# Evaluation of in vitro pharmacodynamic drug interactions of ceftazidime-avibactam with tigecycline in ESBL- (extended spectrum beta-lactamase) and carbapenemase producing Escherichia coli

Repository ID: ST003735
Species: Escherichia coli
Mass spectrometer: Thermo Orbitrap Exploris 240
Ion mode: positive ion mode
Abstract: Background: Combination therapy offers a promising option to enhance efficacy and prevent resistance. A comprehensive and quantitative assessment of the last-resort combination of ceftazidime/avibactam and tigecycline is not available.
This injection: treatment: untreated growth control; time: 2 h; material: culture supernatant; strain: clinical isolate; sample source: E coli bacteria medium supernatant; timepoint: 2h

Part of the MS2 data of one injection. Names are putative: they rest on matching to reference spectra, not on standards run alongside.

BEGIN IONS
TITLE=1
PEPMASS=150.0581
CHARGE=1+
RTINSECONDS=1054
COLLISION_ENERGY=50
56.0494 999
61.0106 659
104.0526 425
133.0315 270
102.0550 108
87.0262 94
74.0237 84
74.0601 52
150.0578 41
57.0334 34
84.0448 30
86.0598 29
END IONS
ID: Neutral formula C5H11NO2S ([M+H]+); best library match Methionine, SMILES C(CSC)C(N)C(=O)O.
Annotated peaks: 56.0494 C3H6N+ (C2H6O2S lost); 57.0334 C3H5O+ (C2H7NOS lost); 61.0106 C2H5S+ (C3H7NO2 lost); 74.0237 C2H4NO2+ (C3H8S lost); 74.0601 C3H8NO+ (C2H4OS lost); 84.0448 C4H6NO+ (CH6OS lost); 87.0262 C4H7S+ (CH5NO2 lost); 102.0550 C4H8NO2+ (CH4S lost); 104.0526 C4H10NS+ (CH2O2 lost); 133.0315 C5H9O2S+ (NH3 lost); 150.0578 C5H12NO2S+ precursor

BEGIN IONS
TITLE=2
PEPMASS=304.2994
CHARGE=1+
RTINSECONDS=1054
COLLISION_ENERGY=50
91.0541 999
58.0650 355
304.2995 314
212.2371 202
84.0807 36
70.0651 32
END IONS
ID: The ion is C21H38N+. Likely class: Benzene and substituted derivatives.
Annotated peaks: 58.0650 C3H8N+; 91.0541 C7H7+; 212.2371 C14H30N+ (C7H8 lost); 304.2995 C21H38N+ precursor

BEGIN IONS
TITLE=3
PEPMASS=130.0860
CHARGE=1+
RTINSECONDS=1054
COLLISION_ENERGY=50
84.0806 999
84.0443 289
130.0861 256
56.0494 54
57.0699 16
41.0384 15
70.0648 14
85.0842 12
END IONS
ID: The ion is C6H12NO2+. Likely class: Carboxylic acids and derivatives.
Annotated peaks: 56.0494 C3H6N+ (C3H6O2 lost); 84.0443 C4H6NO+ (C2H6O lost); 84.0806 C5H10N+ (CH2O2 lost); 130.0861 C6H12NO2+ precursor

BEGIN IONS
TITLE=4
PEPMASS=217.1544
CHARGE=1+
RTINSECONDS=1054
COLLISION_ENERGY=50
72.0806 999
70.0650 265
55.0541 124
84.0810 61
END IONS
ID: Likely formula C10H20N2O3 ([M+H]+, ion C10H21N2O3+). Likely class: Carboxylic acids and derivatives.
Annotated peaks: 55.0541 C4H7+; 70.0650 C4H8N+; 72.0806 C4H10N+; 84.0810 C5H10N+
Candidates for C10H20N2O3 [M+H]+, with the chance of each: Valylvaline, CC(C)C(N)C(=O)NC(C(=O)O)C(C)C: 15%; not listed: 85%

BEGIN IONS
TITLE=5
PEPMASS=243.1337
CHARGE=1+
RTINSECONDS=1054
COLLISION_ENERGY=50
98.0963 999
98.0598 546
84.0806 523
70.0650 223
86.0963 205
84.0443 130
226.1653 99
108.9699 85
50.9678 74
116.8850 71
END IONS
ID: The ion is C11H19N2O4+.
Annotated peaks: 70.0650 C4H8N+; 84.0443 C4H6NO+; 84.0806 C5H10N+; 86.0963 C5H12N+; 98.0598 C5H8NO+; 98.0963 C6H12N+

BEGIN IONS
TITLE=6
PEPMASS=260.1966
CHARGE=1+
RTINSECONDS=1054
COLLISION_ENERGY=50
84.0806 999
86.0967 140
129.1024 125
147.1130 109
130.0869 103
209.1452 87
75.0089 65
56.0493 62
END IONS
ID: [M+H]+, C12H25N3O3, CC(C)CC(NC(=O)C(N)CCCCN)C(=O)O, H-Lys-Leu-OH [level 2] Could also be Lysyl-Isoleucine (CCC(C)C(NC(=O)C(N)CCCCN)C(=O)O). Belongs to Organic acids and derivatives / Carboxylic acids and derivatives.
Annotated peaks: 56.0493 C3H6N+; 84.0806 C5H10N+; 86.0967 C5H12N+; 129.1024 C6H13N2O+; 130.0869 C6H12NO2+; 147.1130 C6H15N2O2+

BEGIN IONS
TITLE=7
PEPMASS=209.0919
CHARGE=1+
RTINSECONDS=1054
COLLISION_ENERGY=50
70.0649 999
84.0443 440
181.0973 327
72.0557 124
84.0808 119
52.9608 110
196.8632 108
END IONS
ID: The ion is C10H13N2O3+. Likely class: Carboxylic acids and derivatives.
Annotated peaks: 70.0649 C4H8N+; 84.0443 C4H6NO+; 84.0808 C5H10N+; 181.0973 C9H13N2O2+ (CO lost)
Candidates, with the chance of each: 1,7-diazatricyclo[7.3.0.03,7]dodecane-2,6,8-trione, O=C1C2CCC(=O)N2C(=O)C2CCCN12 as [M+H]+: 21%; Cyclo(Pro-Glu), O=C(O)CCC1NC(=O)C2CCCN2C1=O as [M+H-H2O]+: 10%; PyroGlu-Pro, O=C1CCC(C(=O)N2CCCC2C(=O)O)N1 as [M+H-H2O]+: 6%; not listed: 63%

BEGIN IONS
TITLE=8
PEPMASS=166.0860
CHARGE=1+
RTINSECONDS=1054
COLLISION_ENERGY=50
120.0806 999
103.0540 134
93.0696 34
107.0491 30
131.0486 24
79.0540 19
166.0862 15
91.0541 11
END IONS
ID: Level 2: Phenylalanine | C9H11NO2 | [M+H]+ | NC(Cc1ccccc1)C(=O)O. Belongs to Organic acids and derivatives / Carboxylic acids and derivatives.
Annotated peaks: 79.0540 C6H7+ (C3H5NO2 lost); 91.0541 C7H7+ (C2H5NO2 lost); 93.0696 C7H9+ (C2H3NO2 lost); 103.0540 C8H7+ (CH5NO2 lost); 107.0491 C7H7O+ (C2H5NO lost); 120.0806 C8H10N+ (CH2O2 lost); 131.0486 C9H7O+ (H2O + NH3 lost); 166.0862 C9H12NO2+ precursor

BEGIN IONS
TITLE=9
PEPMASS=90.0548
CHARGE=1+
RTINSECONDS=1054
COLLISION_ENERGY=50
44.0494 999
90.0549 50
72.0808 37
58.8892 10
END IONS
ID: The ion is C3H8NO2+.
Annotated peaks: 44.0494 C2H6N+ (CH2O2 lost); 90.0549 C3H8NO2+ precursor
Candidates for C3H7NO2 [M+H]+, with the chance of each: Alanine, CC(N)C(=O)O: 5%; beta-Alanine, NCCC(=O)O: 4%; Sarcosine, CNCC(=O)O: 3%; not listed: 88%

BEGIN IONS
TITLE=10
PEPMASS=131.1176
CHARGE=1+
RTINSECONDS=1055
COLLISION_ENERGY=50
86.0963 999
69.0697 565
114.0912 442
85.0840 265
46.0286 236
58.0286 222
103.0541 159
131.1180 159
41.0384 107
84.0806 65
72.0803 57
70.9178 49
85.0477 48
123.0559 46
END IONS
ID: Likely formula C6H14N2O ([M+H]+, ion C6H15N2O+). Likely class: Carboxylic acids and derivatives.
Annotated peaks: 41.0384 C3H5+ (C3H10N2O lost); 46.0286 CH4NO+ (C5H11N lost); 58.0286 C2H4NO+ (C4H11N lost); 69.0697 C5H9+ (CH6N2O lost); 72.0803 C4H10N+ (C2H5NO lost); 84.0806 C5H10N+ (CH5NO lost); 86.0963 C5H12N+ (CH3NO lost); 114.0912 C6H12NO+ (NH3 lost); 131.1180 C6H15N2O+ precursor
Candidates for C6H14N2O [M+H]+, with the chance of each: N-(5-aminopentyl)formamide, NCCCCCNC=O: 45%; not listed: 55%

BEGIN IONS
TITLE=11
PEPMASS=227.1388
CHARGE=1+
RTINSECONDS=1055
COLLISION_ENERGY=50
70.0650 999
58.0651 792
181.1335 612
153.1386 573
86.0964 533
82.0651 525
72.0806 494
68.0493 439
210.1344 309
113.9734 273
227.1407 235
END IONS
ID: Likely formula C11H18N2O3 ([M+H]+, ion C11H19N2O3+).
Annotated peaks: 58.0651 C3H8N+; 68.0493 C4H6N+; 70.0650 C4H8N+; 72.0806 C4H10N+; 82.0651 C5H8N+; 86.0964 C5H12N+; 153.1386 C9H17N2+ (C2H2O3 lost); 181.1335 C10H17N2O+ (CH2O2 lost); 227.1407 C11H19N2O3+ precursor
Candidates for C11H18N2O3 [M+H]+, with the chance of each: cyclo(L-Leu-L-4-Hyp), CC(C)CC1NC(=O)C2CC(O)CN2C1=O: 12%; CC(C)CC1NC(=O)C2C(O)CCN2C1=O: 10%; CCC(C)C1NC(=O)C2C(O)CCN2C1=O: 7%; CCC(C)C1NC(=O)C2CCC(O)N2C1=O: 4%; Staphyloamide A, CCC(C)C1NC(=O)C2(O)CCCN2C1=O: 4%; not listed: 63%

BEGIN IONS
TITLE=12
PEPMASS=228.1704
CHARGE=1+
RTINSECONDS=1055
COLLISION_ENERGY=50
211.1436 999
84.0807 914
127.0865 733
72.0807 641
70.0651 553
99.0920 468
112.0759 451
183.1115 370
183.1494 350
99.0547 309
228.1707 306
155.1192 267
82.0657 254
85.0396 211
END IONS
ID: The ion is C11H22N3O2+.
Annotated peaks: 70.0651 C4H8N+; 72.0807 C4H10N+; 82.0657 C5H8N+; 84.0807 C5H10N+; 85.0396 C3H5N2O+; 99.0547 C4H7N2O+; 99.0920 C5H11N2+; 112.0759 C6H10NO+; 127.0865 C6H11N2O+; 183.1494 C10H19N2O+ (CH3NO lost); 211.1436 C11H19N2O2+ (NH3 lost); 228.1707 C11H22N3O2+ precursor

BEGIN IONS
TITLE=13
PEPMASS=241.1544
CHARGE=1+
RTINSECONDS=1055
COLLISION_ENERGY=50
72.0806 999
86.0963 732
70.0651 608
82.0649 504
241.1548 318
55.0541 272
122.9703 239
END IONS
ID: The ion is C12H21N2O3+. Likely class: Carboxylic acids and derivatives.
Annotated peaks: 55.0541 C4H7+; 70.0651 C4H8N+; 72.0806 C4H10N+; 82.0649 C5H8N+; 86.0963 C5H12N+; 241.1548 C12H21N2O3+ precursor

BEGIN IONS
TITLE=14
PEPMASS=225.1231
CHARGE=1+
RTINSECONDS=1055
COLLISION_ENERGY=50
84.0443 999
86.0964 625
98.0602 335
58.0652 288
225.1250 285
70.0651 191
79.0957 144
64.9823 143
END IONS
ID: The ion is C11H17N2O3+.
Annotated peaks: 58.0652 C3H8N+; 70.0651 C4H8N+; 84.0443 C4H6NO+; 86.0964 C5H12N+; 98.0602 C5H8NO+; 225.1250 C11H17N2O3+ precursor

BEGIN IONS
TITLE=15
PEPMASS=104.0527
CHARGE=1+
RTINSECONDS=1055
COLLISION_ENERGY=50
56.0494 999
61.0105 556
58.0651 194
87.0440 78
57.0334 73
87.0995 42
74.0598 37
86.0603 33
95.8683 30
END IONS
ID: The ion is C4H10NS+. Possibly formed in the source.
Annotated peaks: 56.0494 C3H6N+ (CH4S lost); 58.0651 C3H8N+ (CH2S lost); 61.0105 C2H5S+ (C2H5N lost)

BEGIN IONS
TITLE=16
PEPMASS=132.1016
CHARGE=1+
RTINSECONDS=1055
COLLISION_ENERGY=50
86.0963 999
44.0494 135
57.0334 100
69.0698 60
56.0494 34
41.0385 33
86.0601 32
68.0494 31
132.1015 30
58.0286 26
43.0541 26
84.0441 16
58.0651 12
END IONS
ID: C6H13NO2, [M+H]+: Leucine or an isomer (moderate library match). OC(=O)C(N)CC(C)C The spectrum does not separate it from Norleucine (CCCCC(N)C(=O)O).
Annotated peaks: 41.0385 C3H5+ (C3H9NO2 lost); 43.0541 C3H7+ (C3H7NO2 lost); 44.0494 C2H6N+ (C4H8O2 lost); 69.0698 C5H9+ (CH5NO2 lost); 86.0963 C5H12N+ (CH2O2 lost); 132.1015 C6H14NO2+ precursor

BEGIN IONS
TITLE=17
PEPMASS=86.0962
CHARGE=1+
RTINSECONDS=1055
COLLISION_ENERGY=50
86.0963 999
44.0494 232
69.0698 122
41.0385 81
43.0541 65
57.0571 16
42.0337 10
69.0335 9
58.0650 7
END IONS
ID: The ion is C5H12N+. Possibly formed in the source.
Annotated peaks: 41.0385 C3H5+ (C2H7N lost); 42.0337 C2H4N+ (C3H8 lost); 43.0541 C3H7+ (C2H5N lost); 44.0494 C2H6N+ (C3H6 lost); 69.0698 C5H9+ (NH3 lost); 86.0963 C5H12N+ precursor

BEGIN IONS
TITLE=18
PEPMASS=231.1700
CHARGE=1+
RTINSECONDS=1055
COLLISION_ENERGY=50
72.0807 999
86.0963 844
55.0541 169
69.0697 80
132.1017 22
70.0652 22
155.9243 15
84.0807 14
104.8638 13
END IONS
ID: [M+H]+, C11H22N2O3, O=C(NC(C(=O)O)C(C)CC)C(N)C(C)C, ValylIsoleucine [level 2] Isomers are not excluded. (Organic acids and derivatives / Carboxylic acids and derivatives).
Annotated peaks: 55.0541 C4H7+; 70.0652 C4H8N+; 72.0807 C4H10N+; 84.0807 C5H10N+; 86.0963 C5H12N+; 132.1017 C6H14NO2+ (C5H9NO lost)

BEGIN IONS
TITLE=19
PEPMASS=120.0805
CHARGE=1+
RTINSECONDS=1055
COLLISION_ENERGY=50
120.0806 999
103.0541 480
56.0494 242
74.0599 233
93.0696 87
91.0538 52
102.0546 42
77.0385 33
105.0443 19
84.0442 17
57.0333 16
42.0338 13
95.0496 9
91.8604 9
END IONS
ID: The ion is C8H10N+. Possibly formed in the source.
Annotated peaks: 56.0494 C3H6N+ (C5H4 lost); 77.0385 C6H5+ (C2H5N lost); 91.0538 C7H7+ (CH3N lost); 93.0696 C7H9+ (HCN lost); 103.0541 C8H7+ (NH3 lost); 120.0806 C8H10N+ precursor

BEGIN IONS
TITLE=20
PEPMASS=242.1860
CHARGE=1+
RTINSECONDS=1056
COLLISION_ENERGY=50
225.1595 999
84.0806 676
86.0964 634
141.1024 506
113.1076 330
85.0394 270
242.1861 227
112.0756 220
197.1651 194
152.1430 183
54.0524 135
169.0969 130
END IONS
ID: Likely formula C12H23N3O2 ([M+H]+, ion C12H24N3O2+).
Annotated peaks: 84.0806 C5H10N+; 85.0394 C3H5N2O+; 86.0964 C5H12N+; 112.0756 C6H10NO+; 113.1076 C6H13N2+; 141.1024 C7H13N2O+; 152.1430 C10H18N+ (C2H6N2O2 lost); 169.0969 C8H13N2O2+ (C4H11N lost); 197.1651 C11H21N2O+ (CH3NO lost); 225.1595 C12H21N2O2+ (NH3 lost); 242.1861 C12H24N3O2+ precursor
Candidates for C12H23N3O2 [M+H]+, with the chance of each: 3-(4-aminobutyl)-6-(2-methylpropyl)piperazine-2,5-dione, CC(C)CC1NC(=O)C(CCCCN)NC1=O: 34%; 3-(4-aminobutyl)-6-[(2S)-butan-2-yl]piperazine-2,5-dione, CCC(C)C1NC(=O)C(CCCCN)NC1=O (in silico): 12%; not listed: 54%

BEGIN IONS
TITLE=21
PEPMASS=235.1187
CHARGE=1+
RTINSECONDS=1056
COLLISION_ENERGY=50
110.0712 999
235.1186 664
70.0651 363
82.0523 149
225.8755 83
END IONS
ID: Cyclo(his-pro), O=C1C(Cc2cnc[nH]2)N=C(O)C2CCCN12 or a close isomer (C11H14N4O2, [M+H]+). Likely class: Carboxylic acids and derivatives.
Annotated peaks: 70.0651 C4H8N+; 110.0712 C5H8N3+; 235.1186 C11H15N4O2+ precursor
Candidates for C11H14N4O2 [M+H]+, with the chance of each: Cyclo(his-pro), O=C1C(Cc2cnc[nH]2)N=C(O)C2CCCN12: 46%; not listed: 54%

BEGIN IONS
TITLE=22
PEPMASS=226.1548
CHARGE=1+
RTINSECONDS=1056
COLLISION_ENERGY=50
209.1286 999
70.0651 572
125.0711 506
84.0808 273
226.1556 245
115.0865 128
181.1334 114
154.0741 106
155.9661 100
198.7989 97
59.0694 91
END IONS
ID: Likely formula C11H19N3O2 ([M+H]+, ion C11H20N3O2+). Likely class: Carboxylic acids and derivatives.
Annotated peaks: 70.0651 C4H8N+; 84.0808 C5H10N+; 115.0865 C5H11N2O+; 125.0711 C6H9N2O+; 154.0741 C7H10N2O2+•; 181.1334 C10H17N2O+ (CH3NO lost); 209.1286 C11H17N2O2+ (NH3 lost); 226.1556 C11H20N3O2+ precursor
Candidates for C11H19N3O2 [M+H]+, with the chance of each: NCCCCC1NC(=O)C2CCCN2C1=O: 30%; not listed: 70%

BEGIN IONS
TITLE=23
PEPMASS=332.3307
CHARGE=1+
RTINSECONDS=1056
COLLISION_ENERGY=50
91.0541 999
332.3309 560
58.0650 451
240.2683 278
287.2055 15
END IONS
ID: Benzyl-dimethyl-tetradecylammonium, CCCCCCCCCCCCCC[N+](C)(C)Cc1ccccc1 or a close isomer (C23H42N, [M]+). Likely class: Benzene and substituted derivatives.
Annotated peaks: 58.0650 C3H8N+; 91.0541 C7H7+; 240.2683 C16H34N+ (C7H8 lost); 332.3309 C23H42N+ precursor
Candidates for C23H42N [M]+, with the chance of each: Benzyl-dimethyl-tetradecylammonium, CCCCCCCCCCCCCC[N+](C)(C)Cc1ccccc1: 97%; not listed: 3%

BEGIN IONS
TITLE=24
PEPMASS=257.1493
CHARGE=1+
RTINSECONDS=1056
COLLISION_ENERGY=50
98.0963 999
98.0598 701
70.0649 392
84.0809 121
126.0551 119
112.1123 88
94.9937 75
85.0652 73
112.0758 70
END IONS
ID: Likely formula C12H20N2O4 ([M+H]+, ion C12H21N2O4+). Likely class: Carboxylic acids and derivatives.
Annotated peaks: 70.0649 C4H8N+; 84.0809 C5H10N+; 85.0652 C5H9O+; 98.0598 C5H8NO+; 98.0963 C6H12N+; 112.0758 C6H10NO+; 112.1123 C7H14N+; 126.0551 C6H8NO2+
Candidates for C12H20N2O4 [M+H]+, with the chance of each: CCC(C)C(NC(=O)CN1CCCC1=O)C(=O)O: 10%; CC(C)CC(NC(=O)C1CCCN1C=O)C(=O)O (in silico): 6%; CCC(C)C(NC(=O)C1CCCN1C=O)C(=O)O (in silico): 5%; CC(C)CC(NC(=O)CN1CCCC1=O)C(=O)O: 3%; not listed: 76%

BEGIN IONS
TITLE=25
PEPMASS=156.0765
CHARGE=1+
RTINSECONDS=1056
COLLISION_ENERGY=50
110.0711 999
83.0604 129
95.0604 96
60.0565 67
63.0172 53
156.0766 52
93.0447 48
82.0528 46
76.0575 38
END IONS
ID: Putatively histidine (C6H9N3O2, [M+H]+): NC(Cc1cnc[nH]1)C(=O)O.
Annotated peaks: 83.0604 C4H7N2+ (*Cc1cnc[nH]1); 93.0447 C5H5N2+ (CH5NO2 lost); 95.0604 C5H7N2+ (CH3NO2 lost); 110.0711 C5H8N3+ histidine immonium; 156.0766 C6H10N3O2+ precursor

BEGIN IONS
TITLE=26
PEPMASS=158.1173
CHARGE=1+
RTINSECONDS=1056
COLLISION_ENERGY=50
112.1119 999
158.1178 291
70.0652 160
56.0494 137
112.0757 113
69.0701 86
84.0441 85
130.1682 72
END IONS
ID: Likely formula C8H15NO2 ([M+H]+, ion C8H16NO2+). Likely class: Carboxylic acids and derivatives.
Annotated peaks: 56.0494 C3H6N+; 69.0701 C5H9+ (C3H7NO2 lost); 70.0652 C4H8N+ (C4H8O2 lost); 84.0441 C4H6NO+ (C4H10O lost); 112.0757 C6H10NO+ (C2H6O lost); 112.1119 C7H14N+ (CH2O2 lost); 158.1178 C8H16NO2+ precursor
Candidates for C8H15NO2 [M+H]+, with the chance of each: 2-(ethenylamino)-4-methylpentanoic acid, C=CNC(CC(C)C)C(=O)O: 18%; 2-methyl-4-(2-methylpropyl)-1,3-oxazolidin-5-one, CC(C)CC1NC(C)OC1=O: 9%; 2-(pentylideneamino)propanoic acid, CCCCC=NC(C)C(=O)O: 6%; C=CNC(C(=O)O)C(C)CC (in silico): 5%; not listed: 62%

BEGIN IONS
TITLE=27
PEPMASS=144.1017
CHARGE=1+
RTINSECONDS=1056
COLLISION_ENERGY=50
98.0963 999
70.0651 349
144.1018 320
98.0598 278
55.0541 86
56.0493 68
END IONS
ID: The ion is C7H14NO2+. Likely class: Carboxylic acids and derivatives.
Annotated peaks: 55.0541 C4H7+ (C3H7NO2 lost); 56.0493 C3H6N+ (C4H8O2 lost); 70.0651 C4H8N+ (C3H6O2 lost); 98.0598 C5H8NO+ (C2H6O lost); 98.0963 C6H12N+ (CH2O2 lost); 144.1018 C7H14NO2+ precursor

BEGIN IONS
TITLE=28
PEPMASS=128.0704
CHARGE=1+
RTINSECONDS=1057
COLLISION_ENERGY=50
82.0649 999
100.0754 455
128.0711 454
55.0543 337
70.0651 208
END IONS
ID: The ion is C6H10NO2+.
Annotated peaks: 55.0543 C4H7+ (C2H3NO2 lost); 70.0651 C4H8N+ (C2H2O2 lost); 82.0649 C5H8N+ (CH2O2 lost); 100.0754 C5H10NO+ (CO lost); 128.0711 C6H10NO2+ precursor
Candidates, with the chance of each: O=C(O)C1=NCCCC1 as [M+H]+: 31%; Isoguvacine, O=C(O)C1=CCNCC1 as [M+H]+: 7%; O=C(O)C1CCC(O)CN1 as [M+H-H2O]+: 4%; 4-Methylene-proline, C=C1CNC(C(=O)O)C1 as [M+H]+: 4%; not listed: 54%

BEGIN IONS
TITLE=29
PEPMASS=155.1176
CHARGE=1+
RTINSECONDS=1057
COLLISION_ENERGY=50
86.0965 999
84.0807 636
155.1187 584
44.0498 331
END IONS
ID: The ion is C8H15N2O+.
Annotated peaks: 44.0498 C2H6N+; 84.0807 C5H10N+ (C3H5NO lost); 86.0965 C5H12N+ (C3H3NO lost); 155.1187 C8H15N2O+ precursor

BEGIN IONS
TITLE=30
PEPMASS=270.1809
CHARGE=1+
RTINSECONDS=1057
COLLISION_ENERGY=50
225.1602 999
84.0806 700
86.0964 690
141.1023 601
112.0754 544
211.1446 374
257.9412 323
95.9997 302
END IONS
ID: The ion is C13H24N3O3+. Likely class: Carboxylic acids and derivatives.
Annotated peaks: 84.0806 C5H10N+; 86.0964 C5H12N+; 112.0754 C6H10NO+; 141.1023 C7H13N2O+; 211.1446 C11H19N2O2+ (C2H5NO lost); 225.1602 C12H21N2O2+ (CH3NO lost)
